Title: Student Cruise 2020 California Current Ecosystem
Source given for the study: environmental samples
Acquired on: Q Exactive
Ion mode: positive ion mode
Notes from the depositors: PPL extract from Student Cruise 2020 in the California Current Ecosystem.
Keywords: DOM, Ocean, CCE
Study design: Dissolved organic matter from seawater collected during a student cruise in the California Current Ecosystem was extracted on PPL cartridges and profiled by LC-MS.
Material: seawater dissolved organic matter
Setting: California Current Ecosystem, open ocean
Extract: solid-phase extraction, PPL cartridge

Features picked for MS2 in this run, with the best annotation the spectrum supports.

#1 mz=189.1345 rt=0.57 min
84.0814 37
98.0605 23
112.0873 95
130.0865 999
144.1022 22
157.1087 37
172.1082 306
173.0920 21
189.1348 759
Likely formula C7H16N4O2 ([M+H]+, ion C7H17N4O2+).
Structure candidates for C7H16N4O2 [M+H]+, most likely first: Arginine methyl ester, COC(=O)C(N)CCCN=C(N)N 29%; not listed 71%
Fragment ions: 189.1348 = C7H17N4O2+ precursor; 172.1082 = C7H14N3O2+ (NH3 lost); 130.0865 = C6H12NO2+ (CH5N3 lost); 112.0873 = C5H10N3+ (C2H7NO2 lost)

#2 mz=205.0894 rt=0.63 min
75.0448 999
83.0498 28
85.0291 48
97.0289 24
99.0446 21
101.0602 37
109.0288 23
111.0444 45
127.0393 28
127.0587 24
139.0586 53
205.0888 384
Unknown.

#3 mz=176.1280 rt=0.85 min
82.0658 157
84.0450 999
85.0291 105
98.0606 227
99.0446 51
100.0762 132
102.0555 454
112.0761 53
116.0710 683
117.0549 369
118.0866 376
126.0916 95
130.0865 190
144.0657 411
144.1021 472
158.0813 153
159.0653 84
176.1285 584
Likely formula C8H17NO3 ([M+H]+, ion C8H18NO3+).
Fragment ions: 176.1285 = C8H18NO3+ precursor; 144.1021 = C7H14NO2+ (CH4O lost); 130.0865 = C6H12NO2+ (C2H6O lost); 126.0916 = C7H12NO+ (CH6O2 lost); 118.0866 = C5H12NO2+ (C3H6O lost); 117.0549 = C5H9O3+ (C3H9N lost); 116.0710 = C5H10NO2+ (C3H8O lost); 112.0761 = C6H10NO+ (C2H8O2 lost); 102.0555 = C4H8NO2+ (C4H10O lost); 100.0762 = C5H10NO+ (C3H8O2 lost); 99.0446 = C5H7O2+ (C3H11NO lost); 98.0606 = C5H8NO+ (C3H10O2 lost); 85.0291 = C4H5O2+ (C4H13NO lost); 84.0450 = C4H6NO+ (C4H12O2 lost); 82.0658 = C5H8N+ (C3H10O3 lost)

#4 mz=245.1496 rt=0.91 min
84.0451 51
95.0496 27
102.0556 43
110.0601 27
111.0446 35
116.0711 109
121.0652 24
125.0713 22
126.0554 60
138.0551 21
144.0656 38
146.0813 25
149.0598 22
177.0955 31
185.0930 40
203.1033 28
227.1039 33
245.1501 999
The ion is C11H21N2O4+.
Fragment ions: 245.1501 = C11H21N2O4+ precursor; 203.1033 = C8H15N2O4+ (C3H6 lost); 185.0930 = C8H13N2O3+ (C3H8O lost); 149.0598 = C9H9O2+ (C2H12N2O2 lost); 146.0813 = C6H12NO3+ (C5H9NO lost); 144.0656 = C6H10NO3+; 126.0554 = C6H8NO2+; 125.0713 = C6H9N2O+; 121.0652 = C8H9O+; 116.0711 = C5H10NO2+; 111.0446 = C6H7O2+; 110.0601 = C6H8NO+; 102.0556 = C4H8NO2+; 95.0496 = C6H7O+; 84.0451 = C4H6NO+

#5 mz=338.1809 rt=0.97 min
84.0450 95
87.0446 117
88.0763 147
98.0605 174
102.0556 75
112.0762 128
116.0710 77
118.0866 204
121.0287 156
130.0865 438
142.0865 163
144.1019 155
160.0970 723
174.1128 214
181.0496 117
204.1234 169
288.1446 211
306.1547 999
Not annotated.

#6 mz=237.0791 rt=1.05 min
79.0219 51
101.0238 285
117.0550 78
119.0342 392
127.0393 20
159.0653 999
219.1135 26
Ion C9H17O5S+; neutral C9H16O5S, RDBE 2; structure open.
Fragment ions: 159.0653 = C7H11O4+ (C2H6OS lost); 119.0342 = C4H7O4+; 117.0550 = C5H9O3+; 101.0238 = C4H5O3+; 79.0219 = C2H7OS+

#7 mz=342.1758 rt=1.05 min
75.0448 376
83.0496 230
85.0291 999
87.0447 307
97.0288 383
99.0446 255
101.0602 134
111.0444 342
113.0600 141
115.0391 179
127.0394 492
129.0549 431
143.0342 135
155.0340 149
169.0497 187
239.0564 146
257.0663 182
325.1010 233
Likely formula C13H24O9 ([M+NH4]+, ion C13H28NO9+). Likely class: Organooxygen compounds.
Fragment ions: 169.0497 = C8H9O4+; 155.0340 = C7H7O4+; 143.0342 = C6H7O4+; 129.0549 = C6H9O3+; 127.0394 = C6H7O3+; 115.0391 = C5H7O3+; 113.0600 = C6H9O2+; 111.0444 = C6H7O2+; 101.0602 = C5H9O2+; 99.0446 = C5H7O2+; 97.0288 = C5H5O2+; 87.0447 = C4H7O2+; 85.0291 = C4H5O2+; 83.0496 = C5H7O+; 75.0448 = C3H7O2+

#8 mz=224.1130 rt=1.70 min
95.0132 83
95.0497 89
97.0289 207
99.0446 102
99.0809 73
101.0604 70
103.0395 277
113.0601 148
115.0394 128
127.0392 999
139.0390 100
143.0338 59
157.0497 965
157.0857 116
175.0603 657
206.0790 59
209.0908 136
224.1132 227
Likely formula C8H14O6 ([M+NH4]+, ion C8H18NO6+).
Fragment ions: 224.1132 = C8H18NO6+ precursor; 175.0603 = C7H11O5+ (CH7NO lost); 157.0497 = C7H9O4+ (CH9NO2 lost); 143.0338 = C6H7O4+ (C2H11NO2 lost); 139.0390 = C7H7O3+ (CH11NO3 lost); 127.0392 = C6H7O3+ (C2H11NO3 lost); 115.0394 = C5H7O3+; 113.0601 = C6H9O2+; 103.0395 = C4H7O3+; 101.0604 = C5H9O2+; 99.0809 = C6H11O+; 99.0446 = C5H7O2+; 97.0289 = C5H5O2+; 95.0497 = C6H7O+; 95.0132 = C5H3O2+

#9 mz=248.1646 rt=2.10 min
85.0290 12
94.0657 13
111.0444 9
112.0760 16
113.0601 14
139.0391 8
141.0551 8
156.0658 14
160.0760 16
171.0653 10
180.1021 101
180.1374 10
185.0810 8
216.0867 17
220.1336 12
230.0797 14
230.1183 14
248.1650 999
The ion is C15H22NO2+.
Fragment ions: 248.1650 = C15H22NO2+ precursor; 220.1336 = C13H18NO2+ (C2H4 lost); 180.1021 = C10H14NO2+ (C5H8 lost); 160.0760 = C10H10NO+ (C5H12O lost); 113.0601 = C6H9O2+; 112.0760 = C6H10NO+; 111.0444 = C6H7O2+; 94.0657 = C6H8N+; 85.0290 = C4H5O2+

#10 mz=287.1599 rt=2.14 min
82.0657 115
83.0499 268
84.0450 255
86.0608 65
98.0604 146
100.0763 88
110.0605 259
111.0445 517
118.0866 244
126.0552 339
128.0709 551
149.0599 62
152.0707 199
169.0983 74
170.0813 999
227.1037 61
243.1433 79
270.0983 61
The ion is C13H23N2O5+.
Fragment ions: 227.1037 = C10H15N2O4+ (C3H8O lost); 170.0813 = C8H12NO3+; 169.0983 = C8H13N2O2+; 152.0707 = C8H10NO2+; 149.0599 = C9H9O2+; 128.0709 = C6H10NO2+; 126.0552 = C6H8NO2+; 118.0866 = C5H12NO2+; 111.0445 = C6H7O2+; 110.0605 = C6H8NO+; 100.0763 = C5H10NO+; 98.0604 = C5H8NO+; 86.0608 = C4H8NO+; 84.0450 = C4H6NO+; 83.0499 = C5H7O+; 82.0657 = C5H8N+

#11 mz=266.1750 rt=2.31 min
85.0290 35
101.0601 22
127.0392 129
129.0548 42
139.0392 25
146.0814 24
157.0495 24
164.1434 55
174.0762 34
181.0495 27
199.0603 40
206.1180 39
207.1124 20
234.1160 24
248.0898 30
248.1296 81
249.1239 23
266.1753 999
The ion is C15H24NO3+.
Fragment ions: 266.1753 = C15H24NO3+ precursor; 206.1180 = C12H16NO2+ (C3H8O lost); 164.1434 = C11H18N+; 146.0814 = C6H12NO3+; 139.0392 = C7H7O3+; 129.0548 = C6H9O3+; 127.0392 = C6H7O3+; 101.0601 = C5H9O2+; 85.0290 = C4H5O2+

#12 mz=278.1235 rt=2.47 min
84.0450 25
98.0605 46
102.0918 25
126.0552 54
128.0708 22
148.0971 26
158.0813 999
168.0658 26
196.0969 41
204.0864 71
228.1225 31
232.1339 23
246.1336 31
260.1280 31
Likely formula C11H19NO7 ([M+H]+, ion C11H20NO7+). Likely class: Carboxylic acids and derivatives.
Fragment ions: 204.0864 = C8H14NO5+ (C3H6O2 lost); 196.0969 = C10H14NO3+ (CH6O4 lost); 158.0813 = C7H12NO3+; 126.0552 = C6H8NO2+; 98.0605 = C5H8NO+

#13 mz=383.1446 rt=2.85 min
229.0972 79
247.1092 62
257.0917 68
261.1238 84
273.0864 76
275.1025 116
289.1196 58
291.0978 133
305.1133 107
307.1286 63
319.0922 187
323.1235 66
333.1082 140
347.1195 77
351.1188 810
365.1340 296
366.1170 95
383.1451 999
Likely formula C17H22N2O8 ([M+H]+, ion C17H23N2O8+).
Fragment ions: 383.1451 = C17H23N2O8+ precursor; 351.1188 = C16H19N2O7+ (CH4O lost); 333.1082 = C16H17N2O6+ (CH6O2 lost); 305.1133 = C15H17N2O5+ (C2H6O3 lost); 291.0978 = C14H15N2O5+ (C3H8O3 lost); 289.1196 = C15H17N2O4+ (C2H6O4 lost); 275.1025 = C14H15N2O4+; 261.1238 = C14H17N2O3+; 247.1092 = C13H15N2O3+; 229.0972 = C13H13N2O2+

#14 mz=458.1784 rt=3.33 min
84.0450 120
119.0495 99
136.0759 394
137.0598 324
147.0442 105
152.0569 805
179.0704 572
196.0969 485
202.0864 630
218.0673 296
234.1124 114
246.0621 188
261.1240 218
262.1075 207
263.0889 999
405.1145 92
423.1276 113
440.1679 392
Likely formula C20H23N7O6 ([M+H]+, ion C20H24N7O6+). Likely class: Carboxylic acids and derivatives.
Fragment ions: 440.1679 = C20H22N7O5+ (H2O lost); 263.0889 = C10H11N6O3+; 262.1075 = C14H16NO4+; 261.1240 = C14H17N2O3+; 246.0621 = C10H8N5O3+; 234.1124 = C13H16NO3+; 202.0864 = C12H12NO2+; 196.0969 = C10H14NO3+; 179.0704 = C10H11O3+; 152.0569 = C5H6N5O+; 147.0442 = C9H7O2+; 137.0598 = C8H9O2+; 136.0759 = C8H10NO+; 119.0495 = C8H7O+; 84.0450 = C4H6NO+

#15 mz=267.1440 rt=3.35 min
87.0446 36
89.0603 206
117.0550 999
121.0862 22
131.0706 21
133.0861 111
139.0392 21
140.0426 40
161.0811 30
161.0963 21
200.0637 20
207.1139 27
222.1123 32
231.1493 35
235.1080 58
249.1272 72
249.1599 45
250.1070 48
Likely formula C11H22O7 ([M+H]+, ion C11H23O7+). Likely class: Carboxylic acids and derivatives.
Structure candidates for C11H22O7 [M+H]+, most likely first: COC(=O)COCCOCCOCCOCCO 22%; not listed 78%
Fragment ions: 133.0861 = C6H13O3+; 117.0550 = C5H9O3+; 89.0603 = C4H9O2+

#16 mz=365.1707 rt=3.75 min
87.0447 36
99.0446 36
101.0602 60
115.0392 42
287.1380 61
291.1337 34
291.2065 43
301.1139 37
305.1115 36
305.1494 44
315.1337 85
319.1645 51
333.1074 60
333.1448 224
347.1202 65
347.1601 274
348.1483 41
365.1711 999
The ion is C18H25N2O6+.
Fragment ions: 365.1711 = C18H25N2O6+ precursor; 347.1601 = C18H23N2O5+ (H2O lost); 333.1448 = C17H21N2O5+ (CH4O lost); 315.1337 = C17H19N2O4+ (CH6O2 lost); 305.1494 = C16H21N2O4+ (C2H4O2 lost); 291.1337 = C15H19N2O4+ (C3H6O2 lost); 287.1380 = C13H21NO6+•; 115.0392 = C5H7O3+; 101.0602 = C5H9O2+; 99.0446 = C5H7O2+; 87.0447 = C4H7O2+

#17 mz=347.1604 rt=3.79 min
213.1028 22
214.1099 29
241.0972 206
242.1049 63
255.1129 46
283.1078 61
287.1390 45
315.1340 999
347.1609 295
The ion is C18H23N2O5+.
Fragment ions: 347.1609 = C18H23N2O5+ precursor; 315.1340 = C17H19N2O4+ (CH4O lost); 287.1390 = C16H19N2O3+ (C2H4O2 lost); 283.1078 = C16H15N2O3+ (C2H8O2 lost); 255.1129 = C15H15N2O2+ (C3H8O3 lost); 241.0972 = C14H13N2O2+

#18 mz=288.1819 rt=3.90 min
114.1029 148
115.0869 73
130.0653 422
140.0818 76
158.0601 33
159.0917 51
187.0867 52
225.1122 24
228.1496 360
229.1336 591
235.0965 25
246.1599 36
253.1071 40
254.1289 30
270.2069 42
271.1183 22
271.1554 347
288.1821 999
Likely formula C15H21N5O ([M+H]+, ion C15H22N5O+). Likely class: Indoles and derivatives.
Structure candidates for C15H21N5O [M+H]+, most likely first: NC(N)=NCCCCNC(=O)Cc1c[nH]c2ccccc12 48%; not listed 52%
Fragment ions: 288.1821 = C15H22N5O+ precursor; 271.1554 = C15H19N4O+ (NH3 lost); 246.1599 = C14H20N3O+ (CH2N2 lost); 229.1336 = C14H17N2O+ (CH5N3 lost); 228.1496 = C14H18N3+ (CH4N2O lost); 187.0867 = C11H11N2O+; 159.0917 = C10H11N2+; 158.0601 = C10H8NO+; 140.0818 = C6H10N3O+; 130.0653 = C9H8N+; 115.0869 = C5H11N2O+; 114.1029 = C5H12N3+

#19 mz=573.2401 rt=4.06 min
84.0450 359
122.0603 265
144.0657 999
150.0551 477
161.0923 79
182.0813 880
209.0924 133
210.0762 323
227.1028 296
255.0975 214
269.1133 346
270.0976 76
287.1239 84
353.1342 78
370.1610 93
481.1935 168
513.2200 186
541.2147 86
The ion is C24H37N4O12+. Likely class: Carboxylic acids and derivatives.
Fragment ions: 541.2147 = C23H33N4O11+ (CH4O lost); 513.2200 = C22H33N4O10+ (C2H4O2 lost); 481.1935 = C21H29N4O9+ (C3H8O3 lost); 370.1610 = C16H24N3O7+; 353.1342 = C16H21N2O7+; 287.1239 = C12H19N2O6+; 270.0976 = C12H16NO6+; 269.1133 = C12H17N2O5+; 255.0975 = C11H15N2O5+; 227.1028 = C10H15N2O4+; 210.0762 = C10H12NO4+; 209.0924 = C10H13N2O3+; 182.0813 = C9H12NO3+; 161.0923 = C6H13N2O3+; 150.0551 = C8H8NO2+; 144.0657 = C6H10NO3+; 122.0603 = C7H8NO+; 84.0450 = C4H6NO+

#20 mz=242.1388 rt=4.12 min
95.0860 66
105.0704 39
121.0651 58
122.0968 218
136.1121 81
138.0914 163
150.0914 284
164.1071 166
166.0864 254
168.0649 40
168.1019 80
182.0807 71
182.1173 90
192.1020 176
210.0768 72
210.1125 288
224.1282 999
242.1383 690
Likely formula C12H19NO4 ([M+H]+, ion C12H20NO4+).
Fragment ions: 242.1383 = C12H20NO4+ precursor; 224.1282 = C12H18NO3+ (H2O lost); 210.1125 = C11H16NO3+ (CH4O lost); 192.1020 = C11H14NO2+ (CH6O2 lost); 182.1173 = C10H16NO2+ (C2H4O2 lost); 182.0807 = C9H12NO3+ (C3H8O lost); 168.1019 = C9H14NO2+ (C3H6O2 lost); 166.0864 = C9H12NO2+ (C3H8O2 lost); 164.1071 = C10H14NO+ (C2H6O3 lost); 150.0914 = C9H12NO+ (C3H8O3 lost); 138.0914 = C8H12NO+; 136.1121 = C9H14N+; 122.0968 = C8H12N+; 121.0651 = C8H9O+; 95.0860 = C7H11+

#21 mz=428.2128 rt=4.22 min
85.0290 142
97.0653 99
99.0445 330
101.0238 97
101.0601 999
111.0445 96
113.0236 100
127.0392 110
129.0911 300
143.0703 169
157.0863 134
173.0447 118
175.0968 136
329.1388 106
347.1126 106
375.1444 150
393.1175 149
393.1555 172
Likely formula C17H30O11 ([M+NH4]+, ion C17H34NO11+).
Fragment ions: 175.0968 = C8H15O4+; 173.0447 = C7H9O5+; 157.0863 = C8H13O3+; 143.0703 = C7H11O3+; 129.0911 = C7H13O2+; 127.0392 = C6H7O3+; 113.0236 = C5H5O3+; 111.0445 = C6H7O2+; 101.0601 = C5H9O2+; 101.0238 = C4H5O3+; 99.0445 = C5H7O2+; 97.0653 = C6H9O+; 85.0290 = C4H5O2+

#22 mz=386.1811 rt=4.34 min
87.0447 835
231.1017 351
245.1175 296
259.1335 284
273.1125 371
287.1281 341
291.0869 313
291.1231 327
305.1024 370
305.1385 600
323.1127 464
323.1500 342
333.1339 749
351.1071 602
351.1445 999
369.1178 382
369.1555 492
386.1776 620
Not annotated.

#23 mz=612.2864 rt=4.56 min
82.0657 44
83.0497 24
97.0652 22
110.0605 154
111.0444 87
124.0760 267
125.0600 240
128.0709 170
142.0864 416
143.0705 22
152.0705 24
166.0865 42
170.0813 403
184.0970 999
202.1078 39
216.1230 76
Tentative composition C26H46NO15+. Likely class: Organooxygen compounds.
Fragment ions: 216.1230 = C10H18NO4+; 184.0970 = C9H14NO3+; 170.0813 = C8H12NO3+; 166.0865 = C9H12NO2+; 142.0864 = C7H12NO2+; 128.0709 = C6H10NO2+; 125.0600 = C7H9O2+; 124.0760 = C7H10NO+; 111.0444 = C6H7O2+; 110.0605 = C6H8NO+; 82.0657 = C5H8N+

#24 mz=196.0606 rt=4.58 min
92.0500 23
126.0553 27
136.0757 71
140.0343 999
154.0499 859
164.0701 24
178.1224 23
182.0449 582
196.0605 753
Likely formula C9H9NO4 ([M+H]+, ion C9H10NO4+). Likely class: Pyridines and derivatives.
Structure candidates for C9H9NO4 [M+H]+, most likely first: COC(=O)c1cccc(C(=O)OC)n1 20%; not listed 80%
Fragment ions: 196.0605 = C9H10NO4+ precursor; 182.0449 = C8H8NO4+ (CH2 lost); 154.0499 = C7H8NO3+ (C2H2O lost); 140.0343 = C6H6NO3+ (C3H4O lost)

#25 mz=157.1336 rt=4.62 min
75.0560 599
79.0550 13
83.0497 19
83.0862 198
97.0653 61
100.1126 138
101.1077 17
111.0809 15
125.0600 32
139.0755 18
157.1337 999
Likely formula C8H16N2O ([M+H]+, ion C8H17N2O+).
Structure candidates for C8H16N2O [M+H]+, most likely first: 1-cyclohexyl-3-methylurea, CNC(=O)NC1CCCCC1 26%; 2-amino-N-cyclohexylacetamide, NCC(=O)NC1CCCCC1 3%; not listed 71%
Fragment ions: 157.1337 = C8H17N2O+ precursor; 100.1126 = C6H14N+ (C2H3NO lost); 97.0653 = C6H9O+ (C2H8N2 lost); 83.0862 = C6H11+ (C2H6N2O lost); 75.0560 = C2H7N2O+ (C6H10 lost)

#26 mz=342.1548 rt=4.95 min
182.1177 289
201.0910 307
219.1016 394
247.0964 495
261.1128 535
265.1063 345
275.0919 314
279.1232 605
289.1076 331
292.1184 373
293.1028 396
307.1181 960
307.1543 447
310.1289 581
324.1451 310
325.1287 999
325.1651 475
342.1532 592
No confident match or formula.

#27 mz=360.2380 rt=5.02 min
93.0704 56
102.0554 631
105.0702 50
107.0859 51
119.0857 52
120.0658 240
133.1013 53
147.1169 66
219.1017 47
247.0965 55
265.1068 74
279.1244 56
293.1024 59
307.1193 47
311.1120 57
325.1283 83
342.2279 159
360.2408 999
Likely formula C18H33NO6 ([M+H]+, ion C18H34NO6+).
Fragment ions: 360.2408 = C18H34NO6+ precursor; 342.2279 = C18H32NO5+ (H2O lost); 147.1169 = C11H15+; 133.1013 = C10H13+; 120.0658 = C4H10NO3+; 119.0857 = C9H11+; 107.0859 = C8H11+; 105.0702 = C8H9+; 102.0554 = C4H8NO2+; 93.0704 = C7H9+

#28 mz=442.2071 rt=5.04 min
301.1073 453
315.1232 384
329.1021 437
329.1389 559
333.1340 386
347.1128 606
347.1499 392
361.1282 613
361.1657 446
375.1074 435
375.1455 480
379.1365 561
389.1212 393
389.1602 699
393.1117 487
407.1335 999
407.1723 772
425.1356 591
No confident match or formula.

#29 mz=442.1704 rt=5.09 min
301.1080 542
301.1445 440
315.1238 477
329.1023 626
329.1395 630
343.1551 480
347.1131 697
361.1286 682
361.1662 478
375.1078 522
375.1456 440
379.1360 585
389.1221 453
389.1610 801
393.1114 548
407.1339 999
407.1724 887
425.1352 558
Likely formula C20H24O10 ([M+NH4]+, ion C20H28NO10+).
Fragment ions: 407.1339 = C20H23O9+ (H2O + NH3 lost); 375.1078 = C19H19O8+ (CH9NO2 lost); 361.1286 = C19H21O7+ (CH7NO3 lost); 347.1131 = C18H19O7+ (C2H9NO3 lost); 329.1395 = C19H21O5+; 329.1023 = C18H17O6+; 315.1238 = C18H19O5+; 301.1445 = C18H21O4+; 301.1080 = C17H17O5+
